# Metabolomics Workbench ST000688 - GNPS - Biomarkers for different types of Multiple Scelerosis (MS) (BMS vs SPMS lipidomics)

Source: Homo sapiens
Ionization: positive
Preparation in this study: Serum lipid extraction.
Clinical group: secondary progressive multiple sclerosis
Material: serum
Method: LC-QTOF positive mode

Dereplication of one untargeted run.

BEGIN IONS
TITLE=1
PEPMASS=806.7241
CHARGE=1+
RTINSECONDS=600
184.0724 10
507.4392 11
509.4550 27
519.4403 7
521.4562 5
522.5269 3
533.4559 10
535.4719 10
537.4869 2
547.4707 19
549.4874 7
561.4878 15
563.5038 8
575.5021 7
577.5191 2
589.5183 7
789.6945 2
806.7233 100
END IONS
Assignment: Level 3: TG 47:2 | C50H92O6 | [M+NH4]+. Sum composition; the individual chains are not resolved.
Peak formulas, by exact mass: 507.4392 = C32H59O4+; 509.4550 = C32H61O4+; 519.4403 = C33H59O4+; 521.4562 = C33H61O4+; 533.4559 = C34H61O4+; 535.4719 = C34H63O4+; 537.4869 = C34H65O4+; 547.4707 = C35H63O4+; 549.4874 = C35H65O4+; 561.4878 = C36H65O4+; 563.5038 = C36H67O4+; 575.5021 = C37H67O4+; 577.5191 = C37H69O4+; 589.5183 = C38H69O4+; 789.6945 = C50H93O6+ (NH3 lost); 806.7233 = C50H96NO6+ precursor

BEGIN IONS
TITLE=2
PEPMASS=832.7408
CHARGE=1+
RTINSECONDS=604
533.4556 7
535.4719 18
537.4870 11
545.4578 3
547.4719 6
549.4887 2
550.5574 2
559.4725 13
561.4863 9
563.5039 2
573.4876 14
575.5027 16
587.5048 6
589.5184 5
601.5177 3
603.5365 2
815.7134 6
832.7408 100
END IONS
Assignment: Lipid: TG 49:3 (C52H94O6, [M+NH4]+). Only the total of carbons and double bonds is known.
Peak formulas, by exact mass: 533.4556 = C34H61O4+; 535.4719 = C34H63O4+; 537.4870 = C34H65O4+; 545.4578 = C35H61O4+; 547.4719 = C35H63O4+; 549.4887 = C35H65O4+; 550.5574 = C36H72NO2+; 559.4725 = C36H63O4+; 561.4863 = C36H65O4+; 563.5039 = C36H67O4+; 573.4876 = C37H65O4+; 575.5027 = C37H67O4+; 587.5048 = C38H67O4+; 589.5184 = C38H69O4+; 601.5177 = C39H69O4+; 603.5365 = C39H71O4+; 815.7134 = C52H95O6+ (NH3 lost); 832.7408 = C52H98NO6+ precursor

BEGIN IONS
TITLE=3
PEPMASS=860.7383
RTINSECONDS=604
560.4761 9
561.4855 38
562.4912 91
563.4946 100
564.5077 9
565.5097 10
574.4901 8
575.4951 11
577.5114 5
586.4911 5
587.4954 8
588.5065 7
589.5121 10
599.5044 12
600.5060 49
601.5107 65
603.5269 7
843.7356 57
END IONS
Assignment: Unknown.

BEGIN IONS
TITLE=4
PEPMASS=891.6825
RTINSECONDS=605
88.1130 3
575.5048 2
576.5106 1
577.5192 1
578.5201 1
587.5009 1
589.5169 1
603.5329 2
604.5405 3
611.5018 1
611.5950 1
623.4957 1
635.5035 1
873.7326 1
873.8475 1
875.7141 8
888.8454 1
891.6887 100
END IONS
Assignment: Unknown.

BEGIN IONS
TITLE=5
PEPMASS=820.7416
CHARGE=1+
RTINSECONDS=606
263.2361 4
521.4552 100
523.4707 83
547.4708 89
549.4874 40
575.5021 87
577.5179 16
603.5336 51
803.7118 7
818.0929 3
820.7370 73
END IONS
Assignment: triacylglycerol; TG 48:2; C51H94O6; [M+NH4]+.
Peak formulas, by exact mass: 521.4552 = C33H61O4+; 523.4707 = C33H63O4+; 547.4708 = C35H63O4+; 549.4874 = C35H65O4+; 575.5021 = C37H67O4+; 577.5179 = C37H69O4+; 603.5336 = C39H71O4+; 803.7118 = C51H95O6+ (NH3 lost); 820.7370 = C51H98NO6+ precursor

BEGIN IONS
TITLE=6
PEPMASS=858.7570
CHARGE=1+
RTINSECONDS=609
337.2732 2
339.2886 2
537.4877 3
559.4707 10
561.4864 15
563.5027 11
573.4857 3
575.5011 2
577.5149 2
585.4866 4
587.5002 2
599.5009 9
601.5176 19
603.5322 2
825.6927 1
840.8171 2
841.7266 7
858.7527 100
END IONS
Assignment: triacylglycerol; TG 51:4; C54H96O6; [M+NH4]+. Only the total of carbons and double bonds is known.
Peak formulas, by exact mass: 337.2732 = C21H37O3+; 339.2886 = C21H39O3+; 537.4877 = C34H65O4+; 559.4707 = C36H63O4+; 561.4864 = C36H65O4+; 563.5027 = C36H67O4+; 573.4857 = C37H65O4+; 575.5011 = C37H67O4+; 577.5149 = C37H69O4+; 585.4866 = C38H65O4+; 587.5002 = C38H67O4+; 599.5009 = C39H67O4+; 601.5176 = C39H69O4+; 603.5322 = C39H71O4+; 841.7266 = C54H97O6+ (NH3 lost); 858.7527 = C54H100NO6+ precursor

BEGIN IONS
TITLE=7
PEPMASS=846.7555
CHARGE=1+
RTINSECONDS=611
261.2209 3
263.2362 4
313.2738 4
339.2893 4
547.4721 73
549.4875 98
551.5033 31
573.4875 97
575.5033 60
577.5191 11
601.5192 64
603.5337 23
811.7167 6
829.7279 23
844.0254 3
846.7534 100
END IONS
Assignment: [M+NH4]+ of TG 50:3, C53H96O6 (rule-based lipid annotation). Only the total of carbons and double bonds is known.
Peak formulas, by exact mass: 263.2362 = C18H31O+; 547.4721 = C35H63O4+; 549.4875 = C35H65O4+; 551.5033 = C35H67O4+; 573.4875 = C37H65O4+; 575.5033 = C37H67O4+; 577.5191 = C37H69O4+; 601.5192 = C39H69O4+; 603.5337 = C39H71O4+; 811.7167 = C53H95O5+ (H2O + NH3 lost); 829.7279 = C53H97O6+ (NH3 lost); 846.7534 = C53H100NO6+ precursor

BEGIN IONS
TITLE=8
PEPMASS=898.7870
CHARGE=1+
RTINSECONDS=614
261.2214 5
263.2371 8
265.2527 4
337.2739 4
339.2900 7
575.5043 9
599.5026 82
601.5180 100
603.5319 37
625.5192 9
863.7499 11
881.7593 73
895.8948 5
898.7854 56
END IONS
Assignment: triacylglycerol; TG 54:5; C57H100O6; [M+NH4]+.
Peak formulas, by exact mass: 261.2214 = C18H29O+; 263.2371 = C18H31O+; 265.2527 = C18H33O+; 339.2900 = C21H39O3+; 575.5043 = C37H67O4+; 599.5026 = C39H67O4+; 601.5180 = C39H69O4+; 603.5319 = C39H71O4+; 625.5192 = C41H69O4+; 863.7499 = C57H99O5+ (H2O + NH3 lost); 881.7593 = C57H101O6+ (NH3 lost); 898.7854 = C57H104NO6+ precursor

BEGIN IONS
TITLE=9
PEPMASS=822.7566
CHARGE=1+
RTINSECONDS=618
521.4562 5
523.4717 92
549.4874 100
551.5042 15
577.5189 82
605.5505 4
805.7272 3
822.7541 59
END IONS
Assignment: Lipid: TG 48:1 (C51H96O6, [M+NH4]+).
Peak formulas, by exact mass: 521.4562 = C33H61O4+; 523.4717 = C33H63O4+; 549.4874 = C35H65O4+; 551.5042 = C35H67O4+; 577.5189 = C37H69O4+; 605.5505 = C39H73O4+; 822.7541 = C51H100NO6+ precursor

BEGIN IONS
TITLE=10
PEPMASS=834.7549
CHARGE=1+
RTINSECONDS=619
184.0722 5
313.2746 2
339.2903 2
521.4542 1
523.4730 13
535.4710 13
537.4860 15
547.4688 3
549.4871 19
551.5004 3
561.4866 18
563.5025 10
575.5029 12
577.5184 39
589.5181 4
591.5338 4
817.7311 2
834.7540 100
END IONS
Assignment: Level 3: TG 49:2 | C52H96O6 | [M+NH4]+. Sum composition; the individual chains are not resolved.
Peak formulas, by exact mass: 313.2746 = C19H37O3+; 339.2903 = C21H39O3+; 523.4730 = C33H63O4+; 535.4710 = C34H63O4+; 537.4860 = C34H65O4+; 547.4688 = C35H63O4+; 549.4871 = C35H65O4+; 551.5004 = C35H67O4+; 561.4866 = C36H65O4+; 563.5025 = C36H67O4+; 575.5029 = C37H67O4+; 577.5184 = C37H69O4+; 589.5181 = C38H69O4+; 591.5338 = C38H71O4+; 817.7311 = C52H97O6+ (NH3 lost); 834.7540 = C52H100NO6+ precursor

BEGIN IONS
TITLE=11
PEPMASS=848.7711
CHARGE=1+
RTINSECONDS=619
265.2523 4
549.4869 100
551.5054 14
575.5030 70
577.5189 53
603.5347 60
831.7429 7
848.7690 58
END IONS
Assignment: triacylglycerol; TG 50:2; C53H98O6; [M+NH4]+. Sum composition; the individual chains are not resolved.
Peak formulas, by exact mass: 265.2523 = C18H33O+; 549.4869 = C35H65O4+; 551.5054 = C35H67O4+; 575.5030 = C37H67O4+; 577.5189 = C37H69O4+; 603.5347 = C39H71O4+; 831.7429 = C53H99O6+ (NH3 lost); 848.7690 = C53H102NO6+ precursor

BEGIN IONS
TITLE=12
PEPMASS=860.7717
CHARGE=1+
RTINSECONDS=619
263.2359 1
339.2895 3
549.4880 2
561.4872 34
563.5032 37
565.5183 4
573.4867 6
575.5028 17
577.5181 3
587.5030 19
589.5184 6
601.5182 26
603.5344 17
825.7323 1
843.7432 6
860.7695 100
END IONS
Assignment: triacylglycerol; TG 51:3; C54H98O6; [M+NH4]+. Only the total of carbons and double bonds is known.
Peak formulas, by exact mass: 339.2895 = C21H39O3+; 549.4880 = C35H65O4+; 561.4872 = C36H65O4+; 563.5032 = C36H67O4+; 565.5183 = C36H69O4+; 573.4867 = C37H65O4+; 575.5028 = C37H67O4+; 577.5181 = C37H69O4+; 587.5030 = C38H67O4+; 589.5184 = C38H69O4+; 601.5182 = C39H69O4+; 603.5344 = C39H71O4+; 843.7432 = C54H99O6+ (NH3 lost); 860.7695 = C54H102NO6+ precursor

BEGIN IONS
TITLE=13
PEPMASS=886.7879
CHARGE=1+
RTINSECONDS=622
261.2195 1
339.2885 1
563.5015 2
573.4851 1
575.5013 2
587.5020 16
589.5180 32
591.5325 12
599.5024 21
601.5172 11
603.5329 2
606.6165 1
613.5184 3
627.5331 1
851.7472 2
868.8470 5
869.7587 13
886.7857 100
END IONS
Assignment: [M+NH4]+ of TG 53:4, C56H100O6 (rule-based lipid annotation). Sum composition; the individual chains are not resolved.
Peak formulas, by exact mass: 563.5015 = C36H67O4+; 573.4851 = C37H65O4+; 575.5013 = C37H67O4+; 587.5020 = C38H67O4+; 589.5180 = C38H69O4+; 591.5325 = C38H71O4+; 599.5024 = C39H67O4+; 601.5172 = C39H69O4+; 603.5329 = C39H71O4+; 613.5184 = C40H69O4+; 851.7472 = C56H99O5+ (H2O + NH3 lost); 869.7587 = C56H101O6+ (NH3 lost); 886.7857 = C56H104NO6+ precursor

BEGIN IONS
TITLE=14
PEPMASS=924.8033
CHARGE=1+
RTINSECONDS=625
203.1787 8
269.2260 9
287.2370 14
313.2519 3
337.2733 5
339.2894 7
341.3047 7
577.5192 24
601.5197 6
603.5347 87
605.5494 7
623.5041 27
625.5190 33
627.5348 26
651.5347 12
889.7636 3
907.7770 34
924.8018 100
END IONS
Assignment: Level 3: TG 56:6 | C59H102O6 | [M+NH4]+. Only the total of carbons and double bonds is known.
Peak formulas, by exact mass: 203.1787 = C15H23+; 269.2260 = C20H29+; 287.2370 = C20H31O+; 337.2733 = C21H37O3+; 339.2894 = C21H39O3+; 341.3047 = C21H41O3+; 577.5192 = C37H69O4+; 601.5197 = C39H69O4+; 603.5347 = C39H71O4+; 605.5494 = C39H73O4+; 623.5041 = C41H67O4+; 625.5190 = C41H69O4+; 627.5348 = C41H71O4+; 651.5347 = C43H71O4+; 907.7770 = C59H103O6+ (NH3 lost); 924.8018 = C59H106NO6+ precursor

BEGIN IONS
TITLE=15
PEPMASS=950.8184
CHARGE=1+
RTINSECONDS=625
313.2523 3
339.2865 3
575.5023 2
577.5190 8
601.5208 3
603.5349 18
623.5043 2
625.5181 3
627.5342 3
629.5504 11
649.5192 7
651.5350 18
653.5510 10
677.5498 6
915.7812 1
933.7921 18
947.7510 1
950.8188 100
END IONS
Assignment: triacylglycerol; TG 58:7; C61H104O6; [M+NH4]+.
Peak formulas, by exact mass: 313.2523 = C22H33O+; 339.2865 = C21H39O3+; 575.5023 = C37H67O4+; 577.5190 = C37H69O4+; 603.5349 = C39H71O4+; 623.5043 = C41H67O4+; 625.5181 = C41H69O4+; 627.5342 = C41H71O4+; 629.5504 = C41H73O4+; 649.5192 = C43H69O4+; 651.5350 = C43H71O4+; 653.5510 = C43H73O4+; 677.5498 = C45H73O4+; 915.7812 = C61H103O5+ (H2O + NH3 lost); 933.7921 = C61H105O6+ (NH3 lost); 950.8188 = C61H108NO6+ precursor

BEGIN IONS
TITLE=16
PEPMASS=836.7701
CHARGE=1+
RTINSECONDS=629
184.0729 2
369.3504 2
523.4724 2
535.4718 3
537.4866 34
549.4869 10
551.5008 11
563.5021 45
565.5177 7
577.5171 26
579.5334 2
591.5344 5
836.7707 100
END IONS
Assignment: Lipid: TG 49:1 (C52H98O6, [M+NH4]+).
Peak formulas, by exact mass: 369.3504 = C27H45+; 523.4724 = C33H63O4+; 535.4718 = C34H63O4+; 537.4866 = C34H65O4+; 549.4869 = C35H65O4+; 551.5008 = C35H67O4+; 563.5021 = C36H67O4+; 565.5177 = C36H69O4+; 577.5171 = C37H69O4+; 579.5334 = C37H71O4+; 591.5344 = C38H71O4+; 836.7707 = C52H102NO6+ precursor

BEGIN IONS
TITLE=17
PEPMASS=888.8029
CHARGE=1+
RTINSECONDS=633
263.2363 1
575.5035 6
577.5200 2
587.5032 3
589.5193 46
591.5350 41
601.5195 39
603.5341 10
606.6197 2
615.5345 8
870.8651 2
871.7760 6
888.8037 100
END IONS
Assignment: [M+NH4]+ of TG 53:3, C56H102O6 (rule-based lipid annotation). Sum composition; the individual chains are not resolved.
Peak formulas, by exact mass: 575.5035 = C37H67O4+; 577.5200 = C37H69O4+; 587.5032 = C38H67O4+; 589.5193 = C38H69O4+; 591.5350 = C38H71O4+; 601.5195 = C39H69O4+; 603.5341 = C39H71O4+; 615.5345 = C40H71O4+; 871.7760 = C56H103O6+ (NH3 lost); 888.8037 = C56H106NO6+ precursor

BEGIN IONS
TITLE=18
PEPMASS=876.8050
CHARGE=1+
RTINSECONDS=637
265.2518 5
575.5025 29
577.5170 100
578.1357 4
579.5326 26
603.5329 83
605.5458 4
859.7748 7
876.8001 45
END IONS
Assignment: triacylglycerol; TG 52:2; C55H102O6; [M+NH4]+.
Peak formulas, by exact mass: 265.2518 = C18H33O+; 575.5025 = C37H67O4+; 577.5170 = C37H69O4+; 579.5326 = C37H71O4+; 603.5329 = C39H71O4+; 859.7748 = C55H103O6+ (NH3 lost); 876.8001 = C55H106NO6+ precursor

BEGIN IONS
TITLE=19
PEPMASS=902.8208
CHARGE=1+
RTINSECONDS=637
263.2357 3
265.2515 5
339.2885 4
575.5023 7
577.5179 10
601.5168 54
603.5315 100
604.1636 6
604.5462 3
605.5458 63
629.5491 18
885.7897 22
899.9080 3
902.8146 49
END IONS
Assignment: [M+NH4]+ of TG 54:3, C57H104O6 (rule-based lipid annotation). Only the total of carbons and double bonds is known.
Peak formulas, by exact mass: 265.2515 = C18H33O+; 575.5023 = C37H67O4+; 577.5179 = C37H69O4+; 601.5168 = C39H69O4+; 603.5315 = C39H71O4+; 605.5458 = C39H73O4+; 629.5491 = C41H73O4+; 885.7897 = C57H105O6+ (NH3 lost); 902.8146 = C57H108NO6+ precursor

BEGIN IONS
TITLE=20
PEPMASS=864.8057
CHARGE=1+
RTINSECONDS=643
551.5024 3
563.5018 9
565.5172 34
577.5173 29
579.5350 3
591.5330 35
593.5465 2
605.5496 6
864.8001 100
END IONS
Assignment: Level 3: TG 51:1 | C54H102O6 | [M+NH4]+. Sum composition; the individual chains are not resolved.
Peak formulas, by exact mass: 551.5024 = C35H67O4+; 563.5018 = C36H67O4+; 565.5172 = C36H69O4+; 577.5173 = C37H69O4+; 579.5350 = C37H71O4+; 591.5330 = C38H71O4+; 593.5465 = C38H73O4+; 605.5496 = C39H73O4+; 864.8001 = C54H106NO6+ precursor

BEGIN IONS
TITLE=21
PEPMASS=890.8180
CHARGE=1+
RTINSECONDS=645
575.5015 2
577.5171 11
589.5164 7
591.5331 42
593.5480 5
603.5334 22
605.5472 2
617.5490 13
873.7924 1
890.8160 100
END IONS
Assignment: Lipid: TG 53:2 (C56H104O6, [M+NH4]+). Only the total of carbons and double bonds is known.
Peak formulas, by exact mass: 575.5015 = C37H67O4+; 577.5171 = C37H69O4+; 589.5164 = C38H69O4+; 591.5331 = C38H71O4+; 593.5480 = C38H73O4+; 603.5334 = C39H71O4+; 605.5472 = C39H73O4+; 617.5490 = C40H73O4+; 890.8160 = C56H108NO6+ precursor

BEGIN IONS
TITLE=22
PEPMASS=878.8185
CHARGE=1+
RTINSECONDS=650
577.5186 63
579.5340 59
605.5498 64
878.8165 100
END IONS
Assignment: Lipid: TG 52:1 (C55H104O6, [M+NH4]+). Only the total of carbons and double bonds is known.
Peak formulas, by exact mass: 577.5186 = C37H69O4+; 579.5340 = C37H71O4+; 605.5498 = C39H73O4+; 878.8165 = C55H108NO6+ precursor

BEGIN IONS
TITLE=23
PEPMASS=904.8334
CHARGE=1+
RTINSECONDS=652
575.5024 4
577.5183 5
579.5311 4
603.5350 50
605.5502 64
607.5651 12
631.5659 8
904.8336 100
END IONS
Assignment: triacylglycerol; TG 54:2; C57H106O6; [M+NH4]+. Sum composition; the individual chains are not resolved.
Peak formulas, by exact mass: 575.5024 = C37H67O4+; 577.5183 = C37H69O4+; 579.5311 = C37H71O4+; 603.5350 = C39H71O4+; 605.5502 = C39H73O4+; 607.5651 = C39H75O4+; 631.5659 = C41H75O4+; 904.8336 = C57H110NO6+ precursor

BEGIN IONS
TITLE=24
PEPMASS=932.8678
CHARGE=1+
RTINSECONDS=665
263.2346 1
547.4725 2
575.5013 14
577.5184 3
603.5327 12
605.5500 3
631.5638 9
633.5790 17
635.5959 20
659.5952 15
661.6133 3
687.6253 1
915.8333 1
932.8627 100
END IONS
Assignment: Level 3: TG 56:2 | C59H110O6 | [M+NH4]+. Sum composition; the individual chains are not resolved.
Peak formulas, by exact mass: 547.4725 = C35H63O4+; 575.5013 = C37H67O4+; 577.5184 = C37H69O4+; 603.5327 = C39H71O4+; 605.5500 = C39H73O4+; 631.5638 = C41H75O4+; 633.5790 = C41H77O4+; 635.5959 = C41H79O4+; 659.5952 = C43H79O4+; 661.6133 = C43H81O4+; 687.6253 = C45H83O4+; 915.8333 = C59H111O6+ (NH3 lost); 932.8627 = C59H114NO6+ precursor

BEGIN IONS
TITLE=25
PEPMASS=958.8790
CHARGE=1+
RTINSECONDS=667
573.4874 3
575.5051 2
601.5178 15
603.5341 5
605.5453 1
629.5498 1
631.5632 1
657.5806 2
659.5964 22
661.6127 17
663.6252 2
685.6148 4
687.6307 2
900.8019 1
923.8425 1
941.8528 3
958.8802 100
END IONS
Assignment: Level 3: TG 58:3 | C61H112O6 | [M+NH4]+. Only the total of carbons and double bonds is known.
Peak formulas, by exact mass: 573.4874 = C37H65O4+; 575.5051 = C37H67O4+; 601.5178 = C39H69O4+; 603.5341 = C39H71O4+; 605.5453 = C39H73O4+; 631.5632 = C41H75O4+; 657.5806 = C43H77O4+; 659.5964 = C43H79O4+; 661.6127 = C43H81O4+; 663.6252 = C43H83O4+; 685.6148 = C45H81O4+; 687.6307 = C45H83O4+; 900.8019 = C57H106NO6+ (C4H10 lost); 923.8425 = C61H111O5+ (H2O + NH3 lost); 941.8528 = C61H113O6+ (NH3 lost); 958.8802 = C61H116NO6+ precursor

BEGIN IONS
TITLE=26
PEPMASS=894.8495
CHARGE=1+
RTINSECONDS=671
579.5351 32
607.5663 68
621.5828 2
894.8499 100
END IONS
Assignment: Lipid: TG 53:0 (C56H108O6, [M+NH4]+). Sum composition; the individual chains are not resolved.
Peak formulas, by exact mass: 579.5351 = C37H71O4+; 607.5663 = C39H75O4+; 894.8499 = C56H112NO6+ precursor
